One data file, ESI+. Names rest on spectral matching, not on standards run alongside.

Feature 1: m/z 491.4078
147.1147:4 149.1322:8[C11H17+] 161.1333:4[C12H17+] 163.1479:16[C12H19+] 167.1436:6[C11H19O+] 175.1468:3 177.1632:10[C13H21+] 181.1570:7[C10H22NaO+] 195.1741:10[C13H23O+] 205.1942:3[C15H25+] 219.2145:5 223.2061:6[C15H27O+] 237.2207:4[C16H29O+] 282.2819:4 300.2892:6 381.3471:5 399.3650:10 417.3714:21[C28H49O2+] 435.3802:4[C26H52NaO3+] 488.3634:13 489.3583:5 491.4078:100[precursor]
-> Likely formula C29H56O4 ([M+Na]+, ion C29H56NaO4+). Class: Fatty Acyls. Another ion of the same compound would help confirm this. Estimated probability 0.92. Retention time: 451 s.

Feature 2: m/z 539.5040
149.1325:38[C11H17+] 153.1274:26[C10H17O+] 157.1218:9[C9H17O2+] 163.1483:30[C12H19+] 167.1430:24[C11H19O+] 171.1377:9[C10H19O2+] 177.1643:24[C13H21+] 181.1582:22[C12H21O+] 185.1536:10[C11H21O2+] 191.1803:20 195.1747:17[C13H23O+] 199.1702:10 209.1914:12 213.1857:11[C13H25O2+] 215.2007:46[C13H27O2+] 216.2042:8 233.2116:10[C13H29O3+] 247.2425:86[C18H31+] 248.2458:18 265.2534:100[C18H33O+] 266.2565:23 283.2632:38[C18H35O2+]
-> Ion formula C34H67O4+; adduct and structure open. Class: Fatty Acyls. Estimated probability 1.00. Retention time: 533 s.

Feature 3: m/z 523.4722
147.1171:29[C11H15+] 149.1338:28 151.1119:12[C10H15O+] 153.1269:16[C10H17O+] 161.1318:21[C12H17+] 163.1479:22[C12H19+] 165.1294:11 165.1640:21[C12H21+] 167.1418:7 175.1487:26[C13H19+] 179.1799:16[C13H23+] 181.1574:8 189.1630:16[C14H21+] 193.1607:10 203.1773:7 219.2121:11 245.2263:100[C18H29+] 246.2312:23 263.2371:82[C18H31O+] 264.2401:18 310.3108:28 523.4712:24[precursor]
-> Ion formula C33H63O4+; adduct and structure open. Class: Fatty Acyls. Estimated probability 0.97. Retention time: 486 s.

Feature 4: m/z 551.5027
147.1164:35[C11H15+] 149.1322:27[C11H17+] 151.1123:19[C10H15O+] 151.1456:12 153.1284:15 161.1316:41[C12H17+] 163.1473:34[C12H19+] 165.1280:27[C11H17O+] 165.1628:12[C12H21+] 175.1485:33[C13H19+] 177.1631:11[C13H21+] 179.1428:16[C12H19O+] 179.1801:21[C13H23+] 189.1634:17[C14H21+] 193.1573:18 221.2269:14[C16H29+] 245.2258:98[C18H29+] 246.2294:14 263.2367:100[C18H31O+] 264.2403:16 338.3413:15 551.4988:25[precursor]
-> Ion formula C35H67O4+; adduct and structure open. Class: Fatty Acyls. Estimated probability 1.00. Retention time: 524 s.

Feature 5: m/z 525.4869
149.1320:39[C11H17+] 153.1275:15[C10H17O+] 163.1471:16[C12H19+] 167.1405:10 171.1405:10 179.1785:16[C13H23+] 197.1900:100[C13H25O+] 198.1937:18 205.1944:15[C15H25+] 215.2007:60[C13H27O2+] 219.2109:51[C16H27+] 223.2066:20 225.2223:24 226.2241:8 233.2106:14[C13H29O3+] 237.2209:55[C16H29O+] 238.2228:14 241.2167:8[C15H29O2+] 243.2314:12[C15H31O2+] 255.2289:20 522.5992:19 523.5984:13
-> Ion formula C33H65O4+; adduct and structure open. Class: Fatty Acyls. Estimated probability 0.94. Retention time: 515 s.

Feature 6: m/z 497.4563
149.1322:20[C11H17+] 153.1275:16[C10H17O+] 157.1237:3 163.1485:8[C12H19+] 167.1452:11 171.1379:4 177.1618:3 179.1787:9[C13H23+] 180.1835:4 181.1600:9 197.1901:100[C13H25O+] 198.1929:17 205.1964:45 206.1983:8 215.1999:38[C13H27O2+] 216.2041:7 223.2055:52[C15H27O+] 224.2081:11 233.2119:10[C13H29O3+] 234.2147:3 241.2151:25[C15H29O2+] 242.2233:10
-> Ion formula C31H61O4+; adduct and structure open. Class: Fatty Acyls. Estimated probability 0.96. Retention time: 480 s.

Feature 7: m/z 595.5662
149.1323:24[C11H17+] 153.1276:26[C10H17O+] 157.1207:15 163.1466:29 165.1644:8[C12H21+] 167.1416:16 177.1654:18 181.1594:10[C12H21O+] 185.1537:11[C11H21O2+] 191.1788:15[C14H23+] 195.1728:15 197.0789:9 223.2062:14[C15H27O+] 227.2022:9 247.2423:67[C18H31+] 248.2480:9 265.2534:100[C18H33O+] 266.2567:15 271.2639:30[C17H35O2+] 283.2629:34[C18H35O2+] 284.2636:9 295.1531:9
-> Level 2: C38H74O4 | [M+H]+ | CCCCCCCCCCCCCCCCCCCC(OC(=O)CCCCCCCCCCCCCCCC)C(=O)O The spectrum does not place double bonds or branches. Retention time: 656 s.

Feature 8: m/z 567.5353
149.1325:33[C11H17+] 151.1484:13[C11H19+] 153.1264:33[C10H17O+] 163.1480:20[C12H19+] 167.1441:27 177.1659:16 181.1590:14[C12H21O+] 191.1799:21[C14H23+] 195.1745:14[C13H23O+] 197.1902:15 199.1710:12 209.1904:20[C14H25O+] 223.2102:13 243.2325:38[C15H31O2+] 244.2336:12 247.2422:81[C18H31+] 248.2472:16 265.2540:100 266.2600:17 282.2818:11 283.2642:39 296.2954:12
-> [M+H]+ of C36H70O4; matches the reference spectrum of CCCCCCCCCCCCCCCCCCCC(OC(=O)CCCCCCCCCCCCCC)C(=O)O. Chain, branch and double-bond positions are not determined. Retention time: 585 s.

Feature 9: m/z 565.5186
149.1311:14 151.1490:6 153.1284:15 163.1509:10 167.1438:6[C11H19O+] 177.1646:8[C13H21+] 181.1597:6 191.1803:7 195.1733:6[C13H23O+] 197.1900:9[C13H25O+] 247.2423:35[C18H31+] 248.2411:6 265.2533:100[C18H33O+] 266.2548:22 282.2752:9 300.2837:9 310.3086:9 311.3126:5 529.4979:14[C36H65O2+] 530.5051:6 562.4008:25 563.3991:10
-> Ion formula C36H69O4+; adduct and structure open. Class: Fatty Acyls. Estimated probability 0.92. Retention time: 577 s.

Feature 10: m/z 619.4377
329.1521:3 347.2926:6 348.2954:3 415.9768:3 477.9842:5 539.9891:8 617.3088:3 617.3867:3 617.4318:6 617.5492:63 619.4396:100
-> No annotation. Retention time: 653 s.

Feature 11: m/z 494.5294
270.2788:12[C17H36NO+] 271.2839:2 312.3283:1 494.5291:100[precursor]
-> Likely formula C33H67NO ([M+H]+, ion C33H68NO+). Estimated probability 0.95. Retention time: 577 s.
Chance of each structure for C33H67NO [M+H]+: 0.18 CCCCCCCCCCCCCCCCNC(=O)CCCCCCCCCCCCCCCC (in silico); 0.82 not listed

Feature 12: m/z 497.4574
149.1328:29[C11H17+] 151.1475:6[C11H19+] 153.1276:13[C10H17O+] 163.1477:21[C12H19+] 165.1633:6[C12H21+] 167.1435:11[C11H19O+] 177.1641:14[C13H21+] 191.1797:10[C14H23+] 195.1742:9[C13H23O+] 197.1901:15[C13H25O+] 205.1945:6[C15H25+] 215.2009:86[C13H27O2+] 216.2042:17 233.2111:19[C13H29O3+] 247.2420:47[C18H31+] 248.2448:9 265.2530:100[C18H33O+] 266.2562:23 282.2794:59 283.2798:12 300.2897:6 461.4370:11
-> Ion formula C31H61O4+; adduct and structure open. Class: Fatty Acyls. Estimated probability 0.96. Retention time: 443 s.

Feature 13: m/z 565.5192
147.1168:29[C11H15+] 149.1318:29[C11H17+] 151.1127:18[C10H15O+] 161.1321:32[C12H17+] 163.1489:15[C12H19+] 165.1278:24[C11H17O+] 165.1634:24[C12H21+] 175.1487:40[C13H19+] 177.1634:13[C13H21+] 179.1451:24 179.1808:24 181.1599:14 189.1618:23 197.1889:21[C13H25O+] 221.2296:13 245.2264:98[C18H29+] 246.2301:15 263.2375:100[C18H31O+] 264.2423:22 265.2463:12 562.4022:27 563.3999:13
-> Ion formula C36H69O4+; adduct and structure open. Class: Fatty Acyls. Estimated probability 0.96. Retention time: 545 s.

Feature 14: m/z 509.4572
147.1166:37[C11H15+] 149.1324:26[C11H17+] 151.1105:15 151.1479:13[C11H19+] 161.1323:37[C12H17+] 163.1476:34[C12H19+] 165.1292:14 165.1641:11[C12H21+] 167.1427:15[C11H19O+] 175.1471:30[C13H19+] 179.1439:20[C12H19O+] 179.1788:17[C13H23+] 181.1581:10[C12H21O+] 189.1634:19[C14H21+] 193.1594:9[C13H21O+] 219.2108:11[C16H27+] 221.2259:13[C16H29+] 245.2269:100[C18H29+] 246.2314:29 263.2377:93[C18H31O+] 264.2411:27 295.2624:12[C19H35O2+]
-> Ion formula C32H61O4+; adduct and structure open. Class: Fatty Acyls. Estimated probability 0.99. Retention time: 472 s.

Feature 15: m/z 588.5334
181.0797:16 195.0983:18[C9H16NaO3+] 255.1231:14 325.1692:17 374.3386:74[C23H45NNaO+] 533.4550:20 586.5168:15 588.5308:100[precursor]
-> Ion formula C36H71NNaO3+; adduct and structure open. Another ion of the same compound would help confirm this. Estimated probability 0.97. Retention time: 493 s.

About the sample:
MS platform: maXis
Study design: Synthetic mixtures of acyl esters were made by esterification with fatty acids of different chain lengths and analysed by LC-MS/MS to create reference MS/MS spectra. These spectra support reverse metabolomics searches of public data. No biological comparison is designed.
Run type: standard
Material: synthetic acyl ester mixture with fatty acid C13:0
Method: LC-MS/MS, maXis Q-ToF, positive mode
Data set: Synthetic mixtures of acyl esters
Tags: acyl esters, lipid
MassIVE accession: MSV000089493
